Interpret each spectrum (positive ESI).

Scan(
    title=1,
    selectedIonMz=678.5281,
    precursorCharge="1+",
    peakList=[(57.034, 36), (70.066, 25), (74.097, 44, "C4H12N+"), (85.029, 40, "C4H5O2+"), (113.060, 114, "C6H9O2+"), (176.102, 24), (303.320, 67), (341.269, 76, "C20H37O4+"), (354.300, 44, "C21H40NO3+"), (363.249, 148), (376.282, 39), (591.459, 999, "C34H64NaO6+ (loss of C4H9NO)"), (604.491, 286, "C35H67NNaO5+ (loss of C3H6O2)"), (678.526, 99, "C38H73NNaO7+ (precursor)")]
)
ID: Best ion formula, uncertain: C38H73NNaO7+. Retention 819 s.

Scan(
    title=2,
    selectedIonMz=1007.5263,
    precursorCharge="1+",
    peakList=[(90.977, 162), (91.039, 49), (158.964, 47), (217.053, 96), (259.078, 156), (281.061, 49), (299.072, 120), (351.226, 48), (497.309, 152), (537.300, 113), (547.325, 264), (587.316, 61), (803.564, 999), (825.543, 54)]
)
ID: No annotation. Retention 822 s.

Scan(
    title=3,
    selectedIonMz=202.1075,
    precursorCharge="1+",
    peakList=[(73.029, 999, "C3H5O2+ (loss of C6H11NO2)"), (84.081, 33), (130.086, 463, "C6H12NO2+ (loss of C3H4O2)"), (202.107, 451, "C9H16NO4+ (precursor)")]
)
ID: Composition C9H16NO4+; not identified further. Likely class: Carboxylic acids and derivatives. Confidence 0.99. Retention 830 s.

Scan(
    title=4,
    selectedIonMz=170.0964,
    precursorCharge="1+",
    peakList=[(92.050, 120, "C6H6N+ (loss of C6H6)"), (93.058, 101, "C6H7N+•"), (114.055, 7), (114.128, 43), (153.070, 7, "C12H9+ (loss of NH3)"), (170.096, 999, "C12H12N+ (precursor)")]
)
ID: Composition C12H12N+; not identified further. Likely class: Benzene and substituted derivatives. Confidence 1.00. Retention 821 s.

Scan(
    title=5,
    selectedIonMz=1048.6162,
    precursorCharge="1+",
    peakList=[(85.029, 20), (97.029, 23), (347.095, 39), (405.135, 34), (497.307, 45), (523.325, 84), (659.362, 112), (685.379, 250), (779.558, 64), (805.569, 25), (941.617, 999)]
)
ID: Unassigned. Retention 818 s.

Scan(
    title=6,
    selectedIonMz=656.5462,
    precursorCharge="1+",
    peakList=[(57.071, 35), (58.066, 130, "C3H8N+"), (59.073, 42), (71.086, 30), (72.948, 27), (74.097, 29), (144.102, 144, "C7H14NO2+"), (162.113, 50, "C7H16NO3+"), (236.122, 40), (236.149, 999, "C10H22NO5+"), (303.332, 65), (428.337, 295, "C24H46NO5+"), (446.348, 633, "C24H48NO6+"), (656.547, 568, "C38H74NO7+ (precursor)")]
)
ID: Fragments are those of a DGTS or DGTA betaine lipid. Mass fits DGTS 28:0, C38H73NO7, as [M+H]+. Retention 835 s.

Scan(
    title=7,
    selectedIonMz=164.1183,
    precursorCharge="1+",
    peakList=[(54.035, 95, "C3H4N+ (loss of C6H10N2)"), (55.038, 43), (55.055, 39, "C4H7+ (loss of C5H7N3)"), (72.938, 65), (81.045, 48, "C4H5N2+ (loss of C5H9N)"), (82.048, 30), (82.066, 216, "C5H8N+ (loss of C4H6N2)"), (90.948, 21), (109.077, 13), (113.964, 161), (122.071, 21), (123.092, 549, "C7H11N2+ (loss of C2H3N)"), (131.975, 102), (164.118, 999, "C9H14N3+ (precursor)")]
)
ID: Composition C9H14N3+; not identified further. Confidence 1.00. Retention 846 s.

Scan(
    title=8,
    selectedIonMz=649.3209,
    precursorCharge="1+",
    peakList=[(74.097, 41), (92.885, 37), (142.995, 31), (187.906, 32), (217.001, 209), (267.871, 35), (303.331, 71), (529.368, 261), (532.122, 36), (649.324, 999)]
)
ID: Not annotated. Retention 831 s.

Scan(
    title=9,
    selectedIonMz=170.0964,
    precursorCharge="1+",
    peakList=[(92.050, 130, "C6H6N+ (loss of C6H6)"), (93.058, 114, "C6H7N+•"), (108.932, 6), (114.128, 30), (170.096, 999, "C12H12N+ (precursor)")]
)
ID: Composition C12H12N+; not identified further. Likely class: Benzene and substituted derivatives. Confidence 1.00. Retention 833 s.

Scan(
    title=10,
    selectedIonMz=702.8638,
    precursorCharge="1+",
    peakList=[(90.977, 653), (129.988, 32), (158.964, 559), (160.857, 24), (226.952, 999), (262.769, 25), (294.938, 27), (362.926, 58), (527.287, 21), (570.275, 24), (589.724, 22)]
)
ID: No annotation. Retention 834 s.

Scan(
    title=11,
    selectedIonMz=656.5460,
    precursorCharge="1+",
    peakList=[(57.071, 33), (58.066, 137, "C3H8N+"), (59.074, 28), (60.081, 41), (74.097, 46, "C4H12N+"), (144.102, 184, "C7H14NO2+"), (162.113, 41, "C7H16NO3+"), (236.122, 28), (236.149, 999, "C10H22NO5+"), (303.331, 54), (428.336, 267), (446.348, 648, "C24H48NO6+"), (503.354, 255), (656.546, 591, "C38H74NO7+ (precursor)")]
)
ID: DGTS 28:0, C38H73NO7, [M+H]+; DGTS or DGTA betaine lipid by its class-specific fragments. Retention 823 s.

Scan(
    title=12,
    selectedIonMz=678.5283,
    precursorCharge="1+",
    peakList=[(57.034, 40, "C3H5O+"), (109.022, 35), (113.060, 131, "C6H9O2+"), (189.792, 38), (217.755, 37), (227.989, 32), (273.339, 36), (341.268, 57), (363.250, 125, "C20H36NaO4+"), (504.683, 39), (591.459, 999, "C34H64NaO6+ (loss of C4H9NO)"), (604.494, 197)]
)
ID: Best ion formula, uncertain: C38H73NNaO7+. Retention 833 s.

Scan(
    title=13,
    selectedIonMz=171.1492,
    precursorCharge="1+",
    peakList=[(55.055, 98, "C4H7+ (loss of C5H12N2O)"), (72.045, 847, "C3H6NO+ (loss of C6H13N)"), (72.081, 32), (83.086, 240, "C6H11+ (loss of C3H8N2O)"), (89.071, 999, "C3H9N2O+ (loss of C6H10)"), (111.044, 24), (111.092, 27), (113.108, 32), (148.977, 21), (154.134, 21), (171.149, 796, "C9H19N2O+ (precursor)")]
)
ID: C9H19N2O+; most likely C9H18N2O as [M+H]+. No structure assigned. Confidence 0.91. Retention 842 s.
Structure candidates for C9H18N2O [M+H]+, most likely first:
0.15 3-Cyclohexyl-1,1-dimethylurea, CN(C)C(=O)NC1CCCCC1
0.85 other

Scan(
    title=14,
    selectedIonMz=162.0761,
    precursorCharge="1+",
    peakList=[(70.066, 106, "C4H8N+ (loss of C2H4O4)"), (73.029, 999, "C3H5O2+ (loss of C3H7NO2)"), (116.071, 352, "C5H10NO2+ (loss of CH2O2)"), (162.076, 47, "C6H12NO4+ (precursor)")]
)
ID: Composition C6H12NO4+; not identified further. Confidence 0.99. Retention 805 s.

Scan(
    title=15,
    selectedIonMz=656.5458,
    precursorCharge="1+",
    peakList=[(57.071, 36), (58.066, 128, "C3H8N+"), (67.055, 34), (74.097, 70, "C4H12N+"), (137.972, 34), (144.102, 146, "C7H14NO2+"), (162.112, 43, "C7H16NO3+"), (236.149, 999, "C10H22NO5+"), (246.787, 35), (371.954, 42), (407.308, 37), (428.338, 243, "C24H46NO5+"), (446.348, 589, "C24H48NO6+"), (656.546, 606, "C38H74NO7+ (precursor)")]
)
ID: Level 3: DGTS 28:0 | C38H73NO7 | [M+H]+. Retention 809 s.

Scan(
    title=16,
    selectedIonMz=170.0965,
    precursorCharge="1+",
    peakList=[(66.096, 7), (92.050, 120, "C6H6N+ (loss of C6H6)"), (93.058, 114, "C6H7N+•"), (114.128, 27), (153.071, 10, "C12H9+ (loss of NH3)"), (170.097, 999, "C12H12N+ (precursor)")]
)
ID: Composition C12H12N+; not identified further. Likely class: Benzene and substituted derivatives. Confidence 1.00. Retention 813 s.

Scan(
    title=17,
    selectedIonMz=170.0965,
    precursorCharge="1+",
    peakList=[(92.050, 122, "C6H6N+ (loss of C6H6)"), (93.058, 122, "C6H7N+•"), (114.128, 33), (153.070, 10, "C12H9+ (loss of NH3)"), (170.096, 999, "C12H12N+ (precursor)")]
)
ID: Composition C12H12N+; not identified further. Likely class: Benzene and substituted derivatives. Confidence 1.00. Retention 827 s.

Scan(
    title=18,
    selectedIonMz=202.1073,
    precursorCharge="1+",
    peakList=[(73.029, 999, "C3H5O2+ (loss of C6H11NO2)"), (84.081, 32), (130.086, 478, "C6H12NO2+ (loss of C3H4O2)"), (156.102, 20), (202.107, 437, "C9H16NO4+ (precursor)")]
)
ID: Composition C9H16NO4+; not identified further. Likely class: Carboxylic acids and derivatives. Confidence 0.99. Retention 825 s.

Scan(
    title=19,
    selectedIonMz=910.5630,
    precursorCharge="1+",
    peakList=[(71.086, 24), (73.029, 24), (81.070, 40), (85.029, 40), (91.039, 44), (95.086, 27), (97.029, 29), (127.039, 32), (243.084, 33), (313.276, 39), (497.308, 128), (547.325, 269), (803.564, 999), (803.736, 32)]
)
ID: Unknown. Retention 819 s.

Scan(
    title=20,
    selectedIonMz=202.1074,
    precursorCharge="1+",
    peakList=[(73.029, 999, "C3H5O2+ (loss of C6H11NO2)"), (84.081, 29), (130.086, 460, "C6H12NO2+ (loss of C3H4O2)"), (156.102, 25), (202.107, 438, "C9H16NO4+ (precursor)")]
)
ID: Composition C9H16NO4+; not identified further. Likely class: Carboxylic acids and derivatives. Confidence 0.99. Retention 802 s.

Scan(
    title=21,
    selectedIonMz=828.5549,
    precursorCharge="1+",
    peakList=[(60.081, 35), (86.097, 212, "C5H12N+"), (89.917, 23), (104.108, 24), (125.000, 141, "C2H6O4P+"), (184.073, 999, "C5H15NO4P+"), (302.771, 21), (303.332, 54), (333.864, 20), (779.615, 20)]
)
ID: [M+H]+ of PC 40:9, C48H78NO8P (rule-based lipid annotation). Retention 846 s.

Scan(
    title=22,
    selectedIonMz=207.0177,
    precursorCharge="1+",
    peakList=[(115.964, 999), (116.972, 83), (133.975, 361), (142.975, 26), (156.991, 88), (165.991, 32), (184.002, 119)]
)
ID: No confident match or formula. Retention 840 s.

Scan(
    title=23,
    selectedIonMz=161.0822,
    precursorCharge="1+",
    peakList=[(54.035, 103, "C3H4N+ (loss of C5H5N3)"), (67.030, 91, "C3H3N2+ (loss of C5H6N2)"), (68.050, 508, "C4H6N+ (loss of C4H3N3)"), (79.030, 356, "C4H3N2+ (loss of C4H6N2)"), (92.050, 101, "C6H6N+ (loss of C2H3N3)"), (93.045, 766, "C5H5N2+ (loss of C3H4N2)"), (95.061, 197, "C5H7N2+ (loss of C3H2N2)"), (96.045, 198), (119.061, 174, "C7H7N2+ (loss of CH2N2)"), (120.056, 932, "C6H6N3+ (loss of C2H3N)"), (121.064, 256, "C6H7N3+•"), (133.065, 201), (134.071, 192, "C7H8N3+ (loss of HCN)"), (161.082, 999, "C8H9N4+ (precursor)")]
)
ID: Composition C8H9N4+; not identified further. Confidence 1.00. Retention 847 s.

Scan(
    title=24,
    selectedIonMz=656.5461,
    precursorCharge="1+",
    peakList=[(57.071, 38), (58.066, 143, "C3H8N+"), (60.082, 48), (74.097, 27), (144.102, 167, "C7H14NO2+"), (162.112, 46, "C7H16NO3+"), (217.065, 105), (236.122, 34), (236.149, 999, "C10H22NO5+"), (303.327, 39), (428.337, 236), (446.348, 634, "C24H48NO6+"), (503.362, 27), (656.546, 563, "C38H74NO7+ (precursor)")]
)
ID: Lipid: DGTS 28:0 (C38H73NO7, [M+H]+). Retention 829 s.

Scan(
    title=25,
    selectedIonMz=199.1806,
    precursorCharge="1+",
    peakList=[(55.055, 58, "C4H7+ (loss of C7H16N2O)"), (57.071, 23), (63.081, 20), (69.071, 56, "C5H9+ (loss of C6H14N2O)"), (72.045, 83, "C3H6NO+ (loss of C8H17N)"), (74.097, 999, "C4H12N+ (loss of C7H11NO)"), (78.078, 22), (83.086, 98, "C6H11+ (loss of C5H12N2O)"), (100.076, 311, "C5H10NO+ (loss of C6H13N)"), (187.127, 23), (199.181, 255, "C11H23N2O+ (precursor)")]
)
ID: C11H23N2O+; most likely C11H22N2O as [M+H]+. No structure assigned. Likely class: Organic carbonic acids and derivatives. Confidence 0.96. Retention 846 s.
Structure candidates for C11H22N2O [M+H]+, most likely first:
0.20 3-cyclohexyl-1,1-diethylurea, CCN(CC)C(=O)NC1CCCCC1
0.80 other

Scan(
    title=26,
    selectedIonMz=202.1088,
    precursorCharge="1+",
    peakList=[(68.050, 28), (79.030, 34), (93.045, 48, "C5H5N2+ (loss of C5H7N3)"), (95.061, 20), (96.045, 24), (119.060, 29), (120.056, 107, "C6H6N3+ (loss of C4H6N2)"), (121.064, 40), (134.071, 26), (161.082, 999, "C8H9N4+ (loss of C2H3N)"), (179.093, 141), (202.108, 91, "C10H12N5+ (precursor)")]
)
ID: Composition C10H12N5+; not identified further. Confidence 0.99. Retention 845 s.

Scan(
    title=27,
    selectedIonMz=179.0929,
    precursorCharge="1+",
    peakList=[(56.014, 45, "C2H2NO+ (loss of C6H9N3)"), (68.050, 66, "C4H6N+ (loss of C4H5N3O)"), (95.061, 301, "C5H7N2+ (loss of C3H4N2O)"), (97.040, 48, "C4H5N2O+ (loss of C4H6N2)"), (110.072, 33), (120.056, 52, "C6H6N3+ (loss of C2H5NO)"), (137.082, 999, "C6H9N4+ (loss of C2H2O)"), (161.082, 32), (179.093, 134, "C8H11N4O+ (precursor)")]
)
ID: Composition C8H11N4O+; not identified further. Confidence 1.00. Retention 844 s.

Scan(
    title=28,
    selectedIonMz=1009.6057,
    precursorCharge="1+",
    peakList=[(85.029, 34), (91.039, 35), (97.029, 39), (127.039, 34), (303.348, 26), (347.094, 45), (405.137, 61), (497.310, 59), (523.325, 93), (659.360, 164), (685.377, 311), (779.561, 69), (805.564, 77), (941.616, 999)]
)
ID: Unassigned. Retention 822 s.

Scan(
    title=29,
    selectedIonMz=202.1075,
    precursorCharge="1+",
    peakList=[(73.029, 999, "C3H5O2+ (loss of C6H11NO2)"), (84.081, 30), (130.086, 490, "C6H12NO2+ (loss of C3H4O2)"), (156.102, 23), (161.082, 27), (202.107, 463, "C9H16NO4+ (precursor)")]
)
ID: Composition C9H16NO4+; not identified further. Likely class: Carboxylic acids and derivatives. Confidence 0.99. Retention 819 s.

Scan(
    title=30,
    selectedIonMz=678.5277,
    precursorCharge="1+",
    peakList=[(57.034, 44, "C3H5O+"), (74.097, 136, "C4H12N+"), (85.029, 39), (113.060, 116, "C6H9O2+"), (175.063, 33), (179.092, 31), (303.347, 56), (341.270, 47, "C20H37O4+"), (363.248, 74), (376.283, 42, "C21H39NNaO3+"), (572.790, 35), (591.460, 999, "C34H64NaO6+ (loss of C4H9NO)"), (604.489, 293), (678.519, 109)]
)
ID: Best ion formula, uncertain: C38H73NNaO7+. Retention 825 s.

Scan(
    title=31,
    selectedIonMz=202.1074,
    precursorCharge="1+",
    peakList=[(73.029, 999, "C3H5O2+ (loss of C6H11NO2)"), (84.081, 27), (130.086, 484, "C6H12NO2+ (loss of C3H4O2)"), (161.082, 28), (202.107, 465, "C9H16NO4+ (precursor)")]
)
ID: Composition C9H16NO4+; not identified further. Likely class: Carboxylic acids and derivatives. Confidence 0.99. Retention 807 s.

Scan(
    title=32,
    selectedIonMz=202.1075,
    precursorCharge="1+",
    peakList=[(73.029, 999, "C3H5O2+ (loss of C6H11NO2)"), (84.081, 31), (130.086, 479, "C6H12NO2+ (loss of C3H4O2)"), (156.102, 24), (202.107, 468, "C9H16NO4+ (precursor)")]
)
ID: Composition C9H16NO4+; not identified further. Likely class: Carboxylic acids and derivatives. Confidence 0.99. Retention 813 s.

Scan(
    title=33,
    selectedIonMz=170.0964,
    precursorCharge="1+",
    peakList=[(59.067, 6), (63.001, 6), (92.050, 121, "C6H6N+ (loss of C6H6)"), (93.058, 127, "C6H7N+•"), (99.034, 8), (114.128, 37), (170.097, 999, "C12H12N+ (precursor)")]
)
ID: Composition C12H12N+; not identified further. Likely class: Benzene and substituted derivatives. Confidence 1.00. Retention 805 s.

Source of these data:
Source given for the study: environmental samples
Mass spectrometer: Q Exactive HF
Preparation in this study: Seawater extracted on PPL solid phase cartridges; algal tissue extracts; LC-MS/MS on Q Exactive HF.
Setting: kelp forest site 1
Material: algal tissue extract
Title: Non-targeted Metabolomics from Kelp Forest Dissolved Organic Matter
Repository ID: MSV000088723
